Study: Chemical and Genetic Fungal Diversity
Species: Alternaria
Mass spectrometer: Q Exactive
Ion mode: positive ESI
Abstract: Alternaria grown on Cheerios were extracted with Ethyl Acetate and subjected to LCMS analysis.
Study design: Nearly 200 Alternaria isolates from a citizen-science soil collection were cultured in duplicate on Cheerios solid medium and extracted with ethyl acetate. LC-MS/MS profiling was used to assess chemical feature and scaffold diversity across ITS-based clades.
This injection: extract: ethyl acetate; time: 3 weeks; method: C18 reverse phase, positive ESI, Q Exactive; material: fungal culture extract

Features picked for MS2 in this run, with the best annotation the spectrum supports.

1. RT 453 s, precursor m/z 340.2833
60.045/24 C2H6NO+ | 69.070/11 C5H9+ | 81.070/9 C6H9+ | 83.085/12 C6H11+ | 95.085/10 C7H11+ | 97.101/10 C7H13+ | 142.159/8 C9H20N+ loss of C11H18O3 | 280.263/11 C18H34NO+ loss of C2H4O2 | 298.273/21 C18H36NO2+ loss of C2H2O | 340.283/100 C20H38NO3+ precursor
Call: C20H38NO3+; most likely C20H37NO3 as [M+H]+. No structure assigned. Likely class: Fatty Acyls. Confidence 0.80.

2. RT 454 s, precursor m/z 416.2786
58.065/16 | 156.102/29 C8H14NO2+ | 161.132/17 C12H17+ | 168.102/26 C9H14NO2+ | 200.091/92 C9H14NO4+ | 344.221/14 C21H30NO3+ loss of C4H8O | 380.258/18 C25H34NO2+ loss of 2 H2O | 398.268/100 C25H36NO3+ loss of H2O | 399.272/16 | 416.280/15 C25H38NO4+ precursor
Call: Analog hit: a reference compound | CCC(C)c1c(O)c(C(=O)C2C3C(C)CC(C)CC3C=CC2C2(C)OC2C)c(O)n1C | [M+H]+ | delta -14.0157 | -CH2. 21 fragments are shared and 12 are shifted. That gives C25H37NO4 ([M+H]+). Likely change: one CH2 fewer (demethylated form or lower homolog). Treat the relationship as a lead only.

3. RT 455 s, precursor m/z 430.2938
161.132/11 C12H17+ | 170.117/29 C9H16NO2+ (piece *c1c(O)c(C(C)CC)n(C)c1O) | 182.117/27 C10H16NO2+ | 214.107/100 C10H16NO4+ | 340.226/11 C22H30NO2+ loss of C4H10O2 | 358.237/13 C22H32NO3+ (piece *C1C=CC2CC(C)CC(C)C2C1C(=O)c1c(O)c(C(C)CC)n(C)c1O) | 394.273/17 C26H36NO2+ loss of 2 H2O | 412.283/85 C26H38NO3+ loss of H2O | 413.286/15 | 430.293/12 C26H40NO4+ precursor
Call: [M+H]+ of C26H39NO4; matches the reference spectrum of CCC(C)c1c(O)c(C(=O)C2C3C(C)CC(C)CC3C=CC2C2(C)OC2C)c(O)n1C.

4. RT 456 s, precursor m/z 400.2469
84.044/14 C4H6NO+ | 105.070/20 C8H9+ | 107.085/19 C8H11+ | 145.101/30 C11H13+ | 159.116/15 C12H15+ | 178.086/16 C10H12NO2+ | 196.096/39 C10H14NO3+ | 201.163/100 C15H21+ loss of C9H13NO4 | 382.236/18 C24H32NO3+ loss of H2O | 400.247/35 C24H34NO4+ precursor
Call: Formula C24H33NO4, ion [M+H]+. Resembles Altersetin (CC(O)C1N=C(O)C(=C(O)C2(C)C(C=CC=CC)C=CC3CC(C)CCC32)C1=O) but not peak for peak; possibly an isomer. Alternative with the same formula: CC=CC=CC1C=CC2CC(C)CCC2C1(C)C(=O)c1c(O)[nH]c(C(C)O)c1O. Belongs to Pyrrolines.

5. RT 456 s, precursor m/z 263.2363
67.054/48 C5H7+ loss of C13H24O | 81.070/80 C6H9+ loss of C12H22O | 83.085/17 C6H11+ loss of C12H20O | 95.085/82 C7H11+ loss of C11H20O | 109.101/54 C8H13+ loss of C10H18O | 121.101/21 | 123.116/29 C9H15+ loss of C9H16O | 133.101/18 C10H13+ loss of C8H18O | 245.226/46 C18H29+ loss of H2O | 263.236/100 C18H31O+ precursor
Call: Ion formula C18H31O+; adduct and structure open. Likely class: Fatty Acyls. Confidence 1.00.

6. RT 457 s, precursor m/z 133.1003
91.054/100 C7H7+ loss of C3H6 | 92.057/5 | 104.062/6 | 105.070/24 C8H9+ loss of C2H4 | 133.101/55 C10H13+ precursor
Call: Ion formula C10H13+; adduct and structure open. Possibly formed in the source. Confidence 0.92.

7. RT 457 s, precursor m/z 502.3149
85.065/11 C5H9O+ | 91.054/7 C7H7+ | 111.080/9 | 127.075/6 | 133.101/100 C10H13+ | 134.104/6 | 149.096/29 C10H13O+ | 153.091/10 C9H13O2+ | 171.101/20 C9H15O3+ | 189.112/16 C9H17O4+
Call: Level 3: C29H40O6 | [M+NH4]+ | CCCc1ccc(C2OC(C(O)CO)C3OC(c4ccc(CCC)cc4)OC(CCC)C3O2)cc1 or isomer. (Benzenoids / Benzene and substituted derivatives)

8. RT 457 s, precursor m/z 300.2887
57.070/7 C4H9+ | 62.060/100 C2H8NO+ | 71.085/6 C5H11+ | 85.101/4 C6H13+ | 95.085/5 C7H11+ | 282.278/4 C18H36NO+ loss of H2O | 283.262/11 C18H35O2+ loss of NH3 | 300.289/19 C18H38NO2+ precursor
Call: [M+H]+, C18H37NO2, CCCCCCCCCCCCCCCC(=O)NCCO, Palmitoylethanolamide [level 2] Shorthand NAE 16:0. The spectrum does not place double bonds or branches. Class: Carboximidic acids and derivatives.

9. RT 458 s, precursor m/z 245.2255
81.070/12 C6H9+ loss of C12H20 | 95.085/15 C7H11+ loss of C11H18 | 121.101/18 | 133.101/20 C10H13+ loss of C8H16 | 135.117/13 C10H15+ loss of C8H14 | 147.116/15 C11H15+ loss of C7H14 | 161.132/26 C12H17+ loss of C6H12 | 163.148/14 C12H19+ loss of C6H10 | 175.148/16 C13H19+ loss of C5H10 | 245.226/100 C18H29+ precursor
Call: Ion formula C18H29+; adduct and structure open. Confidence 1.00. May be an in-source fragment of 5.

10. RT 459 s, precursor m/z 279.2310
67.054/71 C5H7+ | 69.070/15 C5H9+ | 81.070/100 C6H9+ loss of C12H22O2 | 83.085/13 C6H11+ loss of C12H20O2 | 95.085/98 C7H11+ loss of C11H20O2 | 109.101/62 C8H13+ loss of C10H18O2 | 123.116/41 C9H15+ loss of C9H16O2 | 137.132/20 C10H17+ loss of C8H14O2 | 263.236/14 | 279.231/46 C18H31O2+ precursor
Call: Ion formula C18H31O2+; adduct and structure open. Likely class: Fatty Acyls. Confidence 1.00.

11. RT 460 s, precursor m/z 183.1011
55.054/5 C4H7+ loss of C6H8O3 | 111.044/15 C6H7O2+ loss of C4H8O | 113.963/8 | 123.044/15 C7H7O2+ loss of C3H8O | 123.080/5 C8H11O+ loss of C2H4O2 | 125.059/9 C7H9O2+ loss of C3H6O | 139.075/10 C8H11O2+ loss of C2H4O | 165.091/13 C10H13O2+ loss of H2O | 167.070/6 C9H11O3+ loss of CH4 | 183.101/100 C10H15O3+ precursor
Call: C10H15O3+; most likely C10H14O3 as [M+H]+. No structure assigned. Confidence 0.87.

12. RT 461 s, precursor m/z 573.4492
67.054/48 C5H7+ | 69.070/42 C5H9+ | 81.070/76 C6H9+ | 95.085/100 C7H11+ | 97.101/41 C7H13+ | 109.101/44 C8H13+ | 121.101/47 | 184.073/58 C9H12O4+• | 555.438/52 C36H59O4+ loss of H2O | 573.448/61 C36H61O5+ precursor
Call: The ion is best explained as C36H61O5+.

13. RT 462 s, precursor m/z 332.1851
84.044/18 C4H6NO+ | 102.055/23 C4H8NO2+ | 107.085/17 C8H11+ | 152.034/45 C7H6NO3+ loss of C12H20O | 163.148/98 C12H19+ loss of C7H7NO4 | 170.044/32 C7H8NO4+ loss of C12H18 | 188.055/91 | 304.190/59 C18H26NO3+ loss of CO | 314.174/19 C19H24NO3+ loss of H2O | 332.185/100 C19H26NO4+ precursor
Call: Ion formula C19H26NO4+; adduct and structure open. Confidence 1.00.

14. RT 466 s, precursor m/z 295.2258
67.054/46 C5H7+ | 69.070/42 C5H9+ | 71.085/48 C5H11+ | 81.070/60 C6H9+ | 93.070/42 C7H9+ | 95.085/49 C7H11+ | 99.080/43 C6H11O+ loss of C12H20O2 | 151.111/47 C10H15O+ loss of C8H16O2 | 179.143/43 C12H19O+ loss of C6H12O2 | 277.215/100 C18H29O2+ loss of H2O
Call: Ion formula C18H31O3+; adduct and structure open. Confidence 1.00.

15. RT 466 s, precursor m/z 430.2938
161.132/10 C12H17+ | 170.117/30 C9H16NO2+ (piece *c1c(O)c(C(C)CC)n(C)c1O) | 182.117/26 C10H16NO2+ | 214.107/100 C10H16NO4+ | 340.226/11 C22H30NO2+ loss of C4H10O2 | 358.237/10 C22H32NO3+ (piece *C1C=CC2CC(C)CC(C)C2C1C(=O)c1c(O)c(C(C)CC)n(C)c1O) | 394.273/15 C26H36NO2+ loss of 2 H2O | 412.283/73 C26H38NO3+ loss of H2O | 413.287/14 | 430.294/9 C26H40NO4+ precursor
Call: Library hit: O=C(c1c(O)c(C(C)CC)n(C)c1O)C1C2C(C)CC(C)CC2C=CC1C1(C)OC1C; C26H39NO4; [M+H]+.

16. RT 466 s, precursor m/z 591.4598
67.054/56 C5H7+ | 81.070/91 C6H9+ | 93.070/48 C7H9+ | 95.085/94 C7H11+ | 97.101/46 C7H13+ | 107.085/49 C8H11+ | 109.101/48 C8H13+ | 121.101/51 | 147.116/56 C11H15+ | 277.215/100 C18H29O2+
Call: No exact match. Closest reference: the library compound, CC(=O)OC(C)(C)C1CCC(C)(C2CCC3(C)C2CCC2C4(C)CCC(O)C(C)(C)C4CCC23C)O1 ([M+H]+ 503.4095), shifted by +88.0524 (+C4H8O2). 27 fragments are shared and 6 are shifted. That gives C36H62O6 ([M+H]+). The scaffold is a hypothesis.

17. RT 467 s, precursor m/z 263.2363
67.054/44 C5H7+ loss of C13H24O | 81.070/71 C6H9+ loss of C12H22O | 95.085/72 C7H11+ loss of C11H20O | 109.101/49 C8H13+ loss of C10H18O | 121.101/20 | 123.117/25 C9H15+ loss of C9H16O | 133.101/18 C10H13+ loss of C8H18O | 161.132/16 C12H17+ loss of C6H14O | 245.226/45 C18H29+ loss of H2O | 263.236/100 C18H31O+ precursor
Call: Ion formula C18H31O+; adduct and structure open. Likely class: Fatty Acyls. Confidence 1.00.

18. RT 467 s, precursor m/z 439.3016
69.070/1 | 267.156/17 C13H24NaO4+ loss of C10H20O2 | 268.160/1 | 295.187/3 C15H28NaO4+ loss of C8H16O2 | 319.193/1 | 337.203/1 | 439.301/100 C23H44NaO6+ precursor
Call: C23H44NaO6+; most likely C23H44O6 as [M+Na]+. No structure assigned. Confidence 0.99.
Chance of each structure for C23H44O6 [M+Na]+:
[2,2-bis(hydroxymethyl)-3-octanoyloxypropyl] decanoate, CCCCCCCCCC(=O)OCC(CO)(CO)COC(=O)CCCCCCC 0.21
none of these 0.79

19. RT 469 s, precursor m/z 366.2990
62.060/11 C2H8NO+ | 81.070/3 | 86.060/4 | 87.044/6 C4H7O2+ | 98.060/3 | 104.070/9 C4H10NO2+ | 306.278/100 C20H36NO+ loss of C2H4O2 | 307.282/15 | 324.288/7 C20H38NO2+ loss of C2H2O
Call: C22H40NO3+; most likely C22H39NO3 as [M+H]+. No structure assigned. Likely class: Fatty Acyls. Confidence 0.84.
Chance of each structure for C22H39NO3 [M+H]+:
CCCCCC=CCC=CCCCCCCCC(=O)NCCOC(C)=O (in silico) 0.22
none of these 0.78

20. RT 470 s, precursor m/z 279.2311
67.054/69 C5H7+ | 69.070/10 C5H9+ | 81.070/100 C6H9+ loss of C12H22O2 | 93.070/10 C7H9+ loss of C11H22O2 | 95.085/93 C7H11+ loss of C11H20O2 | 109.101/56 C8H13+ loss of C10H18O2 | 121.101/10 | 123.116/38 C9H15+ loss of C9H16O2 | 137.132/19 C10H17+ loss of C8H14O2 | 279.231/53 C18H31O2+ precursor
Call: Ion formula C18H31O2+; adduct and structure open. Likely class: Fatty Acyls. Confidence 1.00.

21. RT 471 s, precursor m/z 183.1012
55.054/4 C4H7+ loss of C6H8O3 | 111.044/13 C6H7O2+ loss of C4H8O | 118.967/4 | 123.044/14 C7H7O2+ loss of C3H8O | 123.080/4 C8H11O+ loss of C2H4O2 | 125.059/7 C7H9O2+ loss of C3H6O | 139.075/9 C8H11O2+ loss of C2H4O | 165.091/13 C10H13O2+ loss of H2O | 167.070/5 C9H11O3+ loss of CH4 | 183.101/100 C10H15O3+ precursor
Call: Ion formula C10H15O3+; adduct and structure open. Confidence 1.00.

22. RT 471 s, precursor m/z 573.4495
67.054/53 C5H7+ | 81.070/76 C6H9+ | 93.070/31 C7H9+ | 95.085/100 C7H11+ | 107.085/31 C8H11+ | 109.101/47 C8H13+ | 121.101/37 | 277.215/58 C18H29O2+ | 387.324/33 | 555.439/35
Call: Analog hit: 4,5,9,9,13,20,20-heptamethyl-24-oxahexacyclo[17.3.2.0<1,18>.0<4,17>.0<5,14>.0< 8,13>]tetracos-10-yl acetate | CC(=O)OC1CCC2(C)C(CCC3(C)C2CCC2C4C5OCC4(CCC5(C)C)CCC23C)C1(C)C | [M+H]+ | delta +88.0524 | +C4H8O2. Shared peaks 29, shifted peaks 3. That gives C36H60O5 ([M+H]+). The formula is firmer than the structure.

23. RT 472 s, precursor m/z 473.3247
109.101/20 C8H13+ | 121.101/13 | 133.101/10 C10H13+ | 147.116/18 C11H15+ | 149.132/11 C11H17+ | 157.101/35 C12H13+ | 253.194/100 C19H25+ | 254.198/11 | 313.215/50 C21H29O2+ loss of C8H16O3 | 455.313/28 C29H43O4+ loss of H2O
Call: Ion formula C29H45O5+; adduct and structure open. Confidence 1.00.

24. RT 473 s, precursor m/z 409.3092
69.070/51 C5H9+ | 81.070/16 C6H9+ | 83.085/17 C6H11+ | 95.085/14 C7H11+ | 247.147/16 | 267.174/21 C19H23O+ loss of C9H18O | 268.181/20 C19H24O+• | 285.184/17 C19H25O2+ loss of C9H16 | 391.299/14 C28H39O+ loss of H2O | 409.311/100 C28H41O2+ precursor
Call: Tentative composition C28H41O2+. Confidence 0.81.

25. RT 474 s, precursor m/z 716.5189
57.070/11 C4H9+ | 67.054/12 C5H7+ | 81.070/16 C6H9+ | 95.085/17 C7H11+ | 109.101/10 C8H13+ | 282.279/17 C18H36NO+ | 306.278/100 C20H36NO+ | 307.282/11 | 313.273/30 C19H37O3+ | 575.502/38 C37H67O4+ loss of C2H8NO4P
Call: Level 3: PE 34:2 | C39H74NO8P | [M+H]+.

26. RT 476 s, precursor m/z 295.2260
67.054/40 C5H7+ | 69.070/38 C5H9+ | 71.085/46 C5H11+ | 81.070/56 C6H9+ | 93.070/42 C7H9+ | 95.085/54 C7H11+ | 99.080/40 C6H11O+ loss of C12H20O2 | 109.101/40 C8H13+ loss of C10H18O3 | 151.111/40 C10H15O+ loss of C8H16O2 | 277.216/100 C18H29O2+ loss of H2O
Call: Ion formula C18H31O3+; adduct and structure open. Likely class: Fatty Acyls. Confidence 1.00.

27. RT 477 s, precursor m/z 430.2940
161.132/10 C12H17+ | 170.117/28 C9H16NO2+ (piece *c1c(O)c(C(C)CC)n(C)c1O) | 182.117/26 C10H16NO2+ | 214.107/100 C10H16NO4+ | 340.226/11 C22H30NO2+ loss of C4H10O2 | 358.237/12 C22H32NO3+ (piece *C1C=CC2CC(C)CC(C)C2C1C(=O)c1c(O)c(C(C)CC)n(C)c1O) | 394.273/18 C26H36NO2+ loss of 2 H2O | 412.283/81 C26H38NO3+ loss of H2O | 413.287/12 | 430.294/11 C26H40NO4+ precursor
Call: C26H39NO4, [M+H]+, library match (level 2). SMILES CCC(C)c1c(O)c(C(=O)C2C3C(C)CC(C)CC3C=CC2C2(C)OC2C)c(O)n1C

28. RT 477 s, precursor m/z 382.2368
81.070/12 C6H9+ | 98.023/10 C4H4NO2+ | 239.179/15 C18H23+ loss of C6H9NO3 | 270.148/9 C17H20NO2+ loss of C7H12O | 296.164/9 C19H22NO2+ loss of C5H10O | 302.174/12 C18H24NO3+ loss of C6H8 | 314.174/21 C19H24NO3+ loss of C5H8 | 338.211/16 C22H28NO2+ loss of C2H4O | 340.190/9 C21H26NO3+ loss of C3H6 | 382.236/100 C24H32NO3+ precursor
Call: Ion formula C24H32NO3+; adduct and structure open. Confidence 1.00.

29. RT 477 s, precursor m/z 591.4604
67.054/54 C5H7+ | 81.070/90 C6H9+ | 93.070/41 C7H9+ | 95.085/100 C7H11+ | 97.101/44 C7H13+ | 107.085/39 C8H11+ | 109.101/51 C8H13+ | 121.101/41 | 277.216/58 C18H29O2+ | 295.226/41 C18H31O3+
Call: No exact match. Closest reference: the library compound, CC(=O)OC(C)(C)C1CCC(C)(C2CCC3(C)C2CCC2C4(C)CCC(O)C(C)(C)C4CCC23C)O1 ([M+H]+ 503.4095), shifted by +88.0524 (+C4H8O2). (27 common, 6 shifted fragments) Formula C36H62O6, [M+H]+. The scaffold is a hypothesis.

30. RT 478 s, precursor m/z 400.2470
84.044/15 C4H6NO+ | 105.070/22 C8H9+ | 107.085/19 C8H11+ | 145.101/31 C11H13+ | 159.116/13 C12H15+ | 178.086/17 C10H12NO2+ | 196.096/39 C10H14NO3+ | 201.163/100 C15H21+ loss of C9H13NO4 | 382.236/19 C24H32NO3+ loss of H2O | 400.246/37 C24H34NO4+ precursor
Call: [M+H]+ of C24H33NO4. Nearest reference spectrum Altersetin, CC=CC=CC1C=CC2CC(C)CCC2C1(C)C(O)=C1C(=O)C(C(C)O)N=C1O; the fit is partial, so an isomer is as likely. Could also be CC=CC=CC1C=CC2CC(C)CCC2C1(C)C(=O)c1c(O)[nH]c(C(C)O)c1O. Belongs to Organoheterocyclic compounds / Pyrrolines.
